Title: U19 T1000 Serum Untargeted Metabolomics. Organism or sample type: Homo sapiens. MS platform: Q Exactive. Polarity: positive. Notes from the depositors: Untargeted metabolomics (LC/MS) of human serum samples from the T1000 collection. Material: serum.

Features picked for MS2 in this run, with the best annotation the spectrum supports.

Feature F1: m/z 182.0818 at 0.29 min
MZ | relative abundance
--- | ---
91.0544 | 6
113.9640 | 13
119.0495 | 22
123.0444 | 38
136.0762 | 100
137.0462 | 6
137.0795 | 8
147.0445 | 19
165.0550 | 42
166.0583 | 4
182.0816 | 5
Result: C9H11NO3, seen as [M+H]+. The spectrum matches Tyrosine, NC(Cc1ccc(O)cc1)C(=O)O (MSI level 2). (Organic acids and derivatives / Carboxylic acids and derivatives).
Peak formulas, by exact mass: m/z 91.0544 C7H7+ (loss of C2H5NO3) | m/z 119.0495 C8H7O+ (loss of CH5NO2) | m/z 123.0444 C7H7O2+ (loss of C2H5NO) | m/z 136.0762 C8H10NO+ (loss of CH2O2) | m/z 147.0445 C9H7O2+ (loss of H2O + NH3) | m/z 165.0550 C9H9O3+ (loss of NH3) | m/z 182.0816 C9H12NO3+ (precursor)

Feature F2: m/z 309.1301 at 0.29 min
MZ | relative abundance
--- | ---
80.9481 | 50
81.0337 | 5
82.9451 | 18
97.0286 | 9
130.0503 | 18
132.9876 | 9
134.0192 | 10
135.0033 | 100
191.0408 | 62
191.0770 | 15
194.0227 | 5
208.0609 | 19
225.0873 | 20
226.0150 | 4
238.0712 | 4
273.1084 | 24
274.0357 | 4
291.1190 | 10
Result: Ion C11H21N2O8+, likely [M+H]+ of C11H20N2O8; structure open. Estimated probability 0.96.
Chance of each structure for C11H20N2O8 [M+H]+: NC(=O)CCC(NCC(=O)C(O)C(O)C(O)CO)C(=O)O: 23% | something else: 77%
Peak formulas, by exact mass: m/z 81.0337 C5H5O+ | m/z 97.0286 C5H5O2+ | m/z 130.0503 C5H8NO3+ | m/z 132.9876 C2HN2O5+ | m/z 135.0033 C2H3N2O5+ | m/z 208.0609 C10H10NO4+ | m/z 225.0873 C10H13N2O4+ (loss of CH8O4) | m/z 238.0712 C11H12NO5+ (loss of H9NO3) | m/z 273.1084 C11H17N2O6+ (loss of 2 H2O) | m/z 291.1190 C11H19N2O7+ (loss of H2O)

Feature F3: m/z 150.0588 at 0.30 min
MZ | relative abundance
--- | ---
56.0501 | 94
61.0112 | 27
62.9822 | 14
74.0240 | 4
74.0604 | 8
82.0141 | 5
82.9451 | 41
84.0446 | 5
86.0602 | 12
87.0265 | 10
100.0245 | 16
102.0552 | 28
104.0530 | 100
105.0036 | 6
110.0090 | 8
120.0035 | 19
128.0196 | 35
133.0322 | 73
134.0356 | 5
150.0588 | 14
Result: Tentative: Methionine (C5H11NO2S, [M+H]+), CSCCC(N)C(=O)O, or a close isomer.
Peak formulas, by exact mass: m/z 56.0501 C3H6N+ (loss of C2H6O2S) | m/z 61.0112 C2H5S+ (loss of C3H7NO2) | m/z 74.0240 C2H4NO2+ (loss of C3H8S) | m/z 74.0604 C3H8NO+ (loss of C2H4OS) | m/z 84.0446 C4H6NO+ (loss of CH6OS) | m/z 87.0265 C4H7S+ (loss of CH5NO2) | m/z 102.0552 C4H8NO2+ (loss of CH4S) | m/z 104.0530 C4H10NS+ (loss of CH2O2) | m/z 133.0322 C5H9O2S+ (loss of NH3) | m/z 150.0588 C5H12NO2S+ (precursor)

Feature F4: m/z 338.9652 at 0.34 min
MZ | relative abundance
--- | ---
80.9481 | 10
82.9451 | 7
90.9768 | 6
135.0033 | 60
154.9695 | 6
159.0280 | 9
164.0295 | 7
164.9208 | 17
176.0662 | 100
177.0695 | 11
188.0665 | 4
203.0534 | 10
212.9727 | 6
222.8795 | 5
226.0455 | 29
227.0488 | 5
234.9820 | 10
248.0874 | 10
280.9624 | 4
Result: Not annotated.

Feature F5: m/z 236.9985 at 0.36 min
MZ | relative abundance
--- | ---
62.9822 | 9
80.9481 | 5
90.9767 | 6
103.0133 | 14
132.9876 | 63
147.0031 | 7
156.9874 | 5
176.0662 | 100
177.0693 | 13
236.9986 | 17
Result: No confident match or formula.
